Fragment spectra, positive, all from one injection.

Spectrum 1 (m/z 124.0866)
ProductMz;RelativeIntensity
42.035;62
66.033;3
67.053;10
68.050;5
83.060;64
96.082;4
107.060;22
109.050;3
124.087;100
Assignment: Composition C6H10N3+; not identified further.
Peaks: m/z 42.035 C2H4N+ loss of C4H6N2; m/z 66.033 C4H4N+ loss of C2H6N2; m/z 68.050 C4H6N+ loss of C2H4N2; m/z 83.060 C4H7N2+ loss of C2H3N; m/z 107.060 C6H7N2+ loss of NH3; m/z 124.087 C6H10N3+ precursor

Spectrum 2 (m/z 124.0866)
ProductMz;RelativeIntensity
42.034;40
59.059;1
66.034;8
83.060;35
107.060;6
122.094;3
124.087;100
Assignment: Composition C6H10N3+; not identified further.
Peaks: m/z 42.034 C2H4N+ loss of C4H6N2; m/z 66.034 C4H4N+ loss of C2H6N2; m/z 83.060 C4H7N2+ loss of C2H3N; m/z 107.060 C6H7N2+ loss of NH3; m/z 124.087 C6H10N3+ precursor

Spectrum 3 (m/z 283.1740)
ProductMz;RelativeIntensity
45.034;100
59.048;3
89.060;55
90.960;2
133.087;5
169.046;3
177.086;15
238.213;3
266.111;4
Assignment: Hexaethylene glycol, OCCOCCOCCOCCOCCOCCO; C12H26O7, [M+H]+. No standard was run. Likely class: Organooxygen compounds.
Peaks: m/z 45.034 C2H5O+; m/z 89.060 C4H9O2+ (*CCOCCO)
Chance of each structure for C12H26O7 [M+H]+: 0.96 Hexaethylene glycol, OCCOCCOCCOCCOCCOCCO; 0.04 something else

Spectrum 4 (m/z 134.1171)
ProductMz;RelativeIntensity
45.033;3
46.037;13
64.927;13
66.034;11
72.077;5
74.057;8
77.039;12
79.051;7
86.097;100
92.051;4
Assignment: Likely formula C6H15NO2 ([M+H]+, ion C6H16NO2+).
Peaks: m/z 86.097 C5H12N+ loss of CH4O2

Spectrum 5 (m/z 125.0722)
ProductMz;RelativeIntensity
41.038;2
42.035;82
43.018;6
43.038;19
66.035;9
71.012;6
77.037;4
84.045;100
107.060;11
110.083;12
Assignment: Composition C6H9N2O+; not identified further.
Peaks: m/z 42.035 C2H4N+ loss of C4H5NO; m/z 43.018 C2H3O+ loss of C4H6N2; m/z 84.045 C4H6NO+ loss of C2H3N; m/z 107.060 C6H7N2+ loss of H2O

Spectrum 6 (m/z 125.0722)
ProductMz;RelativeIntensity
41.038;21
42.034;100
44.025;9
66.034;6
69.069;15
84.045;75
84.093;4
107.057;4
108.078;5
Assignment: Composition C6H9N2O+; not identified further.
Peaks: m/z 41.038 C3H5+ loss of C3H4N2O; m/z 42.034 C2H4N+ loss of C4H5NO; m/z 66.034 C4H4N+ loss of C2H5NO; m/z 69.069 C5H9+ loss of CN2O

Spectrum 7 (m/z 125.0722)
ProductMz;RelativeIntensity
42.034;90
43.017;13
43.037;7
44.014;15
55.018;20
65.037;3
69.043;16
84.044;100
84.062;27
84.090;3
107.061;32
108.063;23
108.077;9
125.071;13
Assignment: Composition C6H9N2O+; not identified further.
Peaks: m/z 42.034 C2H4N+ loss of C4H5NO; m/z 43.017 C2H3O+ loss of C4H6N2; m/z 44.014 CH2NO+ loss of C5H7N; m/z 55.018 C3H3O+ loss of C3H6N2; m/z 84.044 C4H6NO+ loss of C2H3N; m/z 107.061 C6H7N2+ loss of H2O; m/z 125.071 C6H9N2O+ precursor

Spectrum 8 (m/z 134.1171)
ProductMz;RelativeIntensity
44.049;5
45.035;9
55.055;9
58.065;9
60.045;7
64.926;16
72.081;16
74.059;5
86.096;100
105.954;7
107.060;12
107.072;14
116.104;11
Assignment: Likely formula C6H15NO2 ([M+H]+, ion C6H16NO2+).
Peaks: m/z 44.049 C2H6N+ loss of C4H10O2; m/z 55.055 C4H7+ loss of C2H9NO2; m/z 58.065 C3H8N+ loss of C3H8O2; m/z 60.045 C2H6NO+ loss of C4H10O; m/z 72.081 C4H10N+ loss of C2H6O2; m/z 74.059 C3H8NO+ loss of C3H8O; m/z 86.096 C5H12N+ loss of CH4O2

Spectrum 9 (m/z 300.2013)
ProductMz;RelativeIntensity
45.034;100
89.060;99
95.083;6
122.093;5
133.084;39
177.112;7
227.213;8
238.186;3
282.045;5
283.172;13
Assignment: Hexaethylene glycol, OCCOCCOCCOCCOCCOCCO; C12H26O7, [M+NH4]+. No standard was run.
Peaks: m/z 45.034 C2H5O+; m/z 89.060 C4H9O2+ (*CCOCCO)
Chance of each structure for C12H26O7 [M+NH4]+: 0.91 Hexaethylene glycol, OCCOCCOCCOCCOCCOCCO; 0.09 something else

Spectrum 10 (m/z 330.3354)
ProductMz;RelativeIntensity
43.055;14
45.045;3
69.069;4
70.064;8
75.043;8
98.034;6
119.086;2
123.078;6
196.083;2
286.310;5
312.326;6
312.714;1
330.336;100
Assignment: Best ion formula, uncertain: C20H44NO2+.
Peaks: m/z 43.055 C3H7+; m/z 69.069 C5H9+; m/z 70.064 C4H8N+; m/z 75.043 C3H7O2+; m/z 286.310 C18H40NO+ loss of C2H4O; m/z 312.326 C20H42NO+ loss of H2O; m/z 330.336 C20H44NO2+ precursor

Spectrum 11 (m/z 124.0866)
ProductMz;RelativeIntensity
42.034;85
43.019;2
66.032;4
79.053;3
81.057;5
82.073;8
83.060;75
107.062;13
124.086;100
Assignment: Composition C6H10N3+; not identified further. Possibly formed in the source.
Peaks: m/z 42.034 C2H4N+ loss of C4H6N2; m/z 83.060 C4H7N2+ loss of C2H3N; m/z 124.086 C6H10N3+ precursor

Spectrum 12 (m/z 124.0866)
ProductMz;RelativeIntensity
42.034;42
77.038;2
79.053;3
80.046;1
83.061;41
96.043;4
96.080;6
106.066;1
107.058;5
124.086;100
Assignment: Composition C6H10N3+; not identified further. Possibly formed in the source.
Peaks: m/z 42.034 C2H4N+ loss of C4H6N2; m/z 83.061 C4H7N2+ loss of C2H3N; m/z 124.086 C6H10N3+ precursor

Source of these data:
Organism or sample type: Homo sapiens
Acquired on: 6545 Q-TOF LC/MS
Data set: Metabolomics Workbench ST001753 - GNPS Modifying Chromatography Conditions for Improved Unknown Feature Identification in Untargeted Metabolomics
